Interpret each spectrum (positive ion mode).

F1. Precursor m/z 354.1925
354.192 87 C19H24N5O2+ (precursor)
336.124 8
293.105 3
177.085 10
176.082 100 C9H10N3O+
148.087 3
148.051 22 C7H6N3O+
86.096 4
72.081 5 C4H10N+
70.065 4 C4H8N+
Ion C19H24N5O2+, likely [M+H]+ of C19H23N5O2; structure open. Class: Diazinanes. (p = 0.92). Observed at 2.2 min.
Chance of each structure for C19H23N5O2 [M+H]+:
- 0.09 O=c1n(CCCN2CCN(c3cccc(O)c3)CC2)nc2ccccn12 (in silico)
- 0.04 O=c1n(CCCN2CCN(c3ccc(O)cc3)CC2)nc2ccccn12 (in silico)
- 0.03 O=c1n(CCCN2CCN(c3ccccc3O)CC2)nc2ccccn12 (in silico)
- 0.84 other

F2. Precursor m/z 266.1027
266.103 62 C13H16NO5+ (precursor)
248.092 24 C13H14NO4+ (loss of H2O)
232.068 26
231.065 100 C13H11O4+ (loss of H2O + NH3)
203.071 84 C12H11O3+ (loss of CH5NO2)
189.055 25 C11H9O3+ (loss of C2H7NO2)
185.060 36 C12H9O2+ (loss of CH7NO3)
161.060 40 C10H9O2+
101.042 28
72.081 28 C4H10N+
Composition C13H16NO5+; not identified further. (p = 1.00). Observed at 2.2 min.

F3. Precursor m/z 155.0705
155.071 21 C8H11O3+ (precursor)
139.076 12
127.076 20 C7H11O2+ (loss of CO)
125.060 12 C7H9O2+ (loss of CH2O)
113.964 36
97.065 20 C6H9O+ (loss of C2H2O2)
95.086 19
95.049 100 C6H7O+ (loss of C2H4O2)
72.937 14
67.055 14 C5H7+ (loss of C3H4O3)
Composition C8H11O3+; not identified further. (p = 1.00). Observed at 2.2 min.

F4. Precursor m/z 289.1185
289.117 34 C15H17N2O4+ (precursor)
272.092 50 C15H14NO4+ (loss of NH3)
245.095 18
227.085 36
217.105 18
216.102 100 C13H14NO2+ (loss of C2H3NO2)
180.081 17 C13H10N+
179.034 22 C9H7O4+
170.097 60 C12H12N+
86.097 22 C5H12N+
Ion C15H17N2O4+, likely [M+H]+ of C15H16N2O4; structure open. (p = 0.94). Observed at 2.3 min.
Chance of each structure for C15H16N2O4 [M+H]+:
- 0.50 O=C(O)CCC1NC(C(=O)O)Cc2c1[nH]c1ccccc21
- 0.05 O=C(O)CCC1(C(=O)O)NCCc2c1[nH]c1ccccc21
- 0.45 other

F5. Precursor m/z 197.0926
174.985 31
169.097 100 C8H13N2O2+ (loss of CO)
168.041 43
153.102 28 C8H13N2O+ (loss of CO2)
141.103 49 C7H13N2O+ (loss of C2O2)
115.050 36 C4H7N2O2+ (loss of C5H6O)
98.060 33 C5H8NO+ (loss of C4H5NO2)
86.060 47 C4H8NO+
72.081 44 C4H10N+
70.065 45 C4H8N+
Composition C9H13N2O3+; not identified further. (p = 0.98). Observed at 1.6 min.
Chance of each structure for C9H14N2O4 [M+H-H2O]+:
- 0.11 4-(4,4-dimethyl-2,5-dioxoimidazolidin-1-yl)butanoic acid, CC1(C)NC(=O)N(CCCC(=O)O)C1=O
- 0.89 other

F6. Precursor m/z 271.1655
271.165 100 C13H23N2O4+ (precursor)
177.055 4
154.086 5 C8H12NO2+
136.076 7 C8H10NO+
126.092 4 C7H12NO+
112.076 8 C6H10NO+
94.065 3 C6H8N+
86.097 3 C5H12N+
84.081 3 C5H10N+
81.034 6 C5H5O+
Ion formula probably C13H23N2O4+. (p = 0.80). Observed at 2.1 min.

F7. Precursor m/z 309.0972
182.053 9
181.050 81 C9H9O4+
163.039 9 C9H7O3+
140.043 7
139.039 100 C7H7O3+
129.055 19 C6H9O3+
111.044 5 C6H7O2+
Ion formula probably C15H17O7+. (p = 0.88). Observed at 2.4 min.

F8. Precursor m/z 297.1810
297.181 100 C15H25N2O4+ (precursor)
252.124 4 C13H18NO4+ (loss of C2H7N)
181.105 4
180.102 33 C10H14NO2+
116.071 6 C5H10NO2+
104.053 7
101.060 4 C5H9O2+
100.076 5 C5H10NO+
80.050 4 C5H6N+
70.066 4 C4H8N+
Ion formula probably C15H25N2O4+. (p = 0.51). Observed at 2.4 min.

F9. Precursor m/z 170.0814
170.081 10 C8H12NO3+ (precursor)
148.977 21
142.147 33
130.967 19
126.092 16 C7H12NO+ (loss of CO2)
124.076 100 C7H10NO+ (loss of CH2O2)
109.065 12 C7H9O+ (loss of CH3NO2)
100.112 52
89.071 10
72.081 9 C4H10N+ (loss of C4H2O3)
Composition C8H12NO3+; not identified further. (p = 0.99). Observed at 1.5 min.

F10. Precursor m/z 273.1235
273.122 45 C15H17N2O3+ (precursor)
257.092 15 C14H13N2O3+ (loss of CH4)
256.116 15
255.113 100 C15H15N2O2+ (loss of H2O)
210.112 9
209.108 42 C14H13N2+ (loss of CH2O2 + H2O)
181.061 10 C8H9N2O3+ (loss of C7H8)
177.139 12
170.118 8
70.065 27 C4H8N+
Ion C15H17N2O3+, likely [M+H]+ of C15H16N2O3; structure open. (p = 0.73). Observed at 2.4 min.

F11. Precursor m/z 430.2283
205.108 9 C9H17O5+
173.081 17 C8H13O4+
156.074 11
155.070 100 C8H11O3+
141.055 20 C7H9O3+
111.044 9 C6H7O2+
99.044 23 C5H7O2+
97.029 9 C5H5O2+
95.049 15 C6H7O+
81.034 10 C5H5O+
Ion C17H36NO11+, likely [M+NH4]+ of C17H32O11; structure open. (p = 0.93). Observed at 1.7 min.

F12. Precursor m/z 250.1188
250.119 60 C12H16N3O3+ (precursor)
233.092 10 C12H13N2O3+ (loss of NH3)
204.102 10
204.066 12 C11H10NO3+ (loss of CH6N2)
176.108 10 C11H14NO+ (loss of CH2N2O2)
152.071 17 C8H10NO2+ (loss of C4H6N2O)
151.123 15 C9H15N2+ (loss of C3HNO3)
121.076 100 C7H9N2+
101.060 14 C5H9O2+
86.096 11 C5H12N+
Ion formula probably C12H16N3O3+. (p = 0.82). Observed at 1.5 min.

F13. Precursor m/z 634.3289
205.107 9 C9H17O5+
173.081 24 C8H13O4+
156.074 9
155.070 100 C8H11O3+
141.055 22 C7H9O3+
125.060 10 C7H9O2+
111.044 15 C6H7O2+
99.044 18 C5H7O2+
97.029 15 C5H5O2+
95.049 10 C6H7O+
Ion C26H52NO16+, likely [M+NH4]+ of C26H48O16; structure open. Class: Organooxygen compounds. (p = 0.91). Observed at 2.5 min.
Chance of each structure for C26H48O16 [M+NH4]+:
- 0.07 COCC1OC(OC2C(COC)OC(OC3C(CO)OC(O)C(OC)C3OC)C(OC)C2OC)C(OC)C(OC)C1O (in silico)
- 0.04 COCC1OC(OC2C(COC)OC(OC3C(COC)OC(O)C(OC)C3OC)C(OC)C2OC)C(O)C(OC)C1O (in silico)
- 0.89 other

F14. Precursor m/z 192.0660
192.066 11 C10H10NO3+ (precursor)
147.064 10
146.060 100 C9H8NO+ (loss of CH2O2)
120.081 8 C8H10N+ (loss of C2O3)
Composition C10H10NO3+; not identified further. (p = 0.92). Observed at 2.4 min.
Chance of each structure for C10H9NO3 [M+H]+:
- 0.36 5-hydroxyindole-3-acetic acid, O=C(O)Cc1c[nH]c2ccc(O)cc12
- 0.64 other

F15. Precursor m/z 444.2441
205.107 24 C9H17O5+
173.081 86 C8H13O4+
159.065 14 C7H11O4+
156.074 11
155.070 100 C8H11O3+
141.055 27 C7H9O3+
111.044 31 C6H7O2+
99.044 20 C5H7O2+
97.028 71 C5H5O2+
81.034 14 C5H5O+
Ion C18H38NO11+, likely [M+NH4]+ of C18H34O11; structure open. Class: Organooxygen compounds. (p = 0.94). Observed at 2.0 min.
Chance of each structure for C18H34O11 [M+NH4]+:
- 0.27 COCC1OC(OC2C(COC)OC(O)C(OC)C2OC)C(OC)C(OC)C1O
- 0.06 COCC1OC(OC2C(CO)OC(O)C(OC)C2OC)C(OC)C(OC)C1OC
- 0.67 other

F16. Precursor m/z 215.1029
197.092 64 C9H13N2O3+ (loss of H2O)
169.097 100 C8H13N2O2+ (loss of CH2O2)
169.086 13
154.086 13 C8H12NO2+ (loss of CH3NO2)
153.102 28 C8H13N2O+ (loss of CH2O3)
141.103 17 C7H13N2O+ (loss of C2H2O3)
100.076 15 C5H10NO+
86.097 12 C5H12N+
86.060 27 C4H8NO+
82.065 25 C5H8N+
Ion C9H15N2O4+, likely [M+H]+ of C9H14N2O4; structure open. (p = 0.92). Observed at 1.7 min.

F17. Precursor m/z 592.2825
159.065 13 C7H11O4+
155.071 100 C8H11O3+
141.055 36 C7H9O3+
125.060 10 C7H9O2+
111.044 10 C6H7O2+
109.029 13 C6H5O2+
99.044 20 C5H7O2+
95.049 12 C6H7O+
85.029 12 C4H5O2+
81.034 10 C5H5O+
Ion C23H46NO16+, likely [M+NH4]+ of C23H42O16; structure open. (p = 0.96). Observed at 2.2 min.

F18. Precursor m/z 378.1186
345.097 17
327.086 46
302.074 19
301.071 100 C16H13O6+ (loss of C2H7NO2)
283.060 39 C16H11O5+ (loss of C2H9NO3)
255.065 41 C15H11O4+
243.088 39
165.055 51 C9H9O3+
163.039 77 C9H7O3+
123.044 38 C7H7O2+
Ion C18H20NO8+, likely [M+NH4]+ of C18H16O8; structure open. (p = 0.91). Observed at 2.4 min.

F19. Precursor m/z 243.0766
243.077 100 C13H11N2O3+ (precursor)
225.123 2
216.085 11
215.082 74 C12H11N2O2+ (loss of CO)
197.129 4
197.072 3 C12H9N2O+ (loss of CH2O2)
86.097 15
Ion C13H11N2O3+, likely [M+H]+ of C13H10N2O3; structure open. (p = 0.99). Observed at 2.1 min.

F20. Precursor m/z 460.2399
173.081 17 C8H13O4+
155.070 100 C8H11O3+
143.071 17 C7H11O3+
141.055 20 C7H9O3+
125.060 13 C7H9O2+
111.044 19 C6H7O2+
99.044 29 C5H7O2+
97.029 16 C5H5O2+
85.028 23 C4H5O2+
81.034 13 C5H5O+
Ion C18H38NO12+, likely [M+NH4]+ of C18H34O12; structure open. (p = 0.92). Observed at 2.1 min.

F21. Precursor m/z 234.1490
234.149 100 C14H20NO2+ (precursor)
211.941 3
193.930 6
135.100 4
134.097 50 C9H12N+
104.071 12 C4H10NO2+
101.060 14 C5H9O2+
83.049 4 C5H7O+
59.050 3 C3H7O+
55.055 9 C4H7+
Composition C14H20NO2+; not identified further. (p = 1.00). Observed at 1.8 min.
Chance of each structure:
- 0.08 O=C(O)CCCC[n+]1ccc2c(c1)CCCC2 as [M]+ (in silico)
- 0.03 4-(3,4-dihydro-1H-isoquinolin-2-yl)pentanoic acid, CC(CCC(=O)O)N1CCc2ccccc2C1 as [M+H]+
- 0.03 O=C(O)CCCC[n+]1cccc2c1CCCC2 as [M]+ (in silico)
- 0.86 other

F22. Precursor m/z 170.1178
170.118 59 C9H16NO2+ (precursor)
142.147 29
140.107 31 C8H14NO+ (loss of CH2O)
138.092 100 C8H12NO+ (loss of CH4O)
125.096 17 C8H13O+ (loss of CH3NO)
111.081 18 C7H11O+ (loss of C2H5NO)
110.097 47 C7H12N+ (loss of C2H4O2)
110.060 41 C6H8NO+ (loss of C3H8O)
100.112 36 C6H14N+ (loss of C3H2O2)
95.086 34 C7H11+ (loss of C2H5NO2)
Composition C9H16NO2+; not identified further. (p = 1.00). Observed at 2.5 min.

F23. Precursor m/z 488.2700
173.081 32 C8H13O4+
155.070 30 C8H11O3+
141.055 100 C7H9O3+
111.044 17 C6H7O2+
109.029 19 C6H5O2+
99.044 23 C5H7O2+
97.029 27 C5H5O2+
86.097 25
73.065 15 C4H9O+
72.081 17
Composition C20H42NO12+; not identified further. (p = 0.97). Observed at 2.3 min.

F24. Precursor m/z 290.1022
290.102 100 C15H16NO5+ (precursor)
273.095 8
273.076 11 C15H13O5+ (loss of NH3)
272.092 42 C15H14NO4+ (loss of H2O)
231.065 20 C13H11O4+ (loss of C2H5NO)
230.082 14 C13H12NO3+ (loss of C2H4O2)
165.055 6 C9H9O3+
108.045 12 C6H6NO+
80.050 6 C5H6N+
70.065 8 C4H8N+
Composition C15H16NO5+; not identified further. (p = 0.97). Observed at 2.0 min.

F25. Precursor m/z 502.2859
173.081 45 C8H13O4+
155.070 71 C8H11O3+
141.055 63 C7H9O3+
129.055 39 C6H9O3+
125.060 83 C7H9O2+
111.044 51 C6H7O2+
101.060 49 C5H9O2+
99.044 100 C5H7O2+
97.028 36 C5H5O2+
73.065 27 C4H9O+
Composition C21H44NO12+; not identified further. (p = 0.92). Observed at 2.4 min.

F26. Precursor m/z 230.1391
230.139 34 C11H20NO4+ (precursor)
214.087 26
188.129 23 C9H18NO3+ (loss of C2H2O)
188.071 26
174.113 68 C8H16NO3+ (loss of C3H4O)
170.118 29 C9H16NO2+ (loss of C2H4O2)
158.097 73 C11H12N+ (loss of H8O4)
156.102 100 C8H14NO2+ (loss of C3H6O2)
105.070 26 C8H9+
86.097 26 C5H12N+
Ion C11H20NO4+, likely [M+H]+ of C11H19NO4; structure open. (p = 0.86). Observed at 2.2 min.

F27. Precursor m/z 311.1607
311.160 100 C15H23N2O5+ (precursor)
293.149 4
211.145 2 C11H19N2O2+
211.108 11 C10H15N2O3+
193.098 9 C10H13N2O2+
138.092 2 C8H12NO+
101.060 6 C5H9O2+
86.096 2 C5H12N+
72.081 3 C4H10N+
55.055 5 C4H7+
Ion C15H23N2O5+, likely [M+H]+ of C15H22N2O5; structure open. (p = 0.73). Observed at 2.3 min.

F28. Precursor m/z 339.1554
339.155 6 C16H23N2O6+ (precursor)
183.085 11
182.082 100 C9H12NO3+
165.074 7
165.055 8 C9H9O3+
164.071 78 C9H10NO2+
140.071 9 C7H10NO2+
136.076 7 C8H10NO+
123.044 12 C7H7O2+
110.060 24 C6H8NO+
Composition C16H23N2O6+; not identified further. (p = 0.97). Observed at 2.0 min.

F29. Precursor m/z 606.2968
173.081 10 C8H13O4+
156.074 8
155.070 100 C8H11O3+
141.055 19 C7H9O3+
125.060 9 C7H9O2+
111.044 7 C6H7O2+
109.029 6 C6H5O2+
99.044 19 C5H7O2+
95.049 12 C6H7O+
81.034 9 C5H5O+
Ion C24H48NO16+, likely [M+NH4]+ of C24H44O16; structure open. (p = 0.95). Observed at 2.4 min.
Chance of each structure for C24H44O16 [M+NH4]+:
- 0.44 COCC1OC(OC2C(COC)OC(OC3C(COC)OC(O)C(OC)C3O)C(OC)C2O)C(OC)C(O)C1O
- 0.08 COC1C(O)OC(CO)C(OC2OC(CO)C(OC3OC(CO)C(O)C(OC)C3OC)C(OC)C2OC)C1OC
- 0.06 COCC1OC(OC2C(COC)OC(OC3C(COC)OC(O)C(O)C3OC)C(O)C2OC)C(O)C(OC)C1O
- 0.42 other

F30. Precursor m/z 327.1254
327.129 22 C19H20ClN2O+ (precursor)
309.115 51 C19H18ClN2+ (loss of H2O)
292.089 28 C19H15ClN+ (loss of H2O + NH3)
280.089 70 C18H15ClN+ (loss of CH5NO)
275.130 21 C19H17NO+•
257.120 76 C19H15N+•
229.155 90
210.113 26
72.081 21 C4H10N+
70.065 100 C4H8N+
Ion C19H20ClN2O+, likely [M+H]+ of C19H19ClN2O; structure open. Class: Benzazepines. (p = 0.94). Observed at 2.3 min.
Chance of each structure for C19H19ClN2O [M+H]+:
- 0.08 OC1Cc2cccnc2C(=C2CCNCC2)c2ccc(Cl)cc21
- 0.07 OC1Cc2cc(Cl)ccc2C(=C2CCNCC2)c2ncccc21
- 0.85 other

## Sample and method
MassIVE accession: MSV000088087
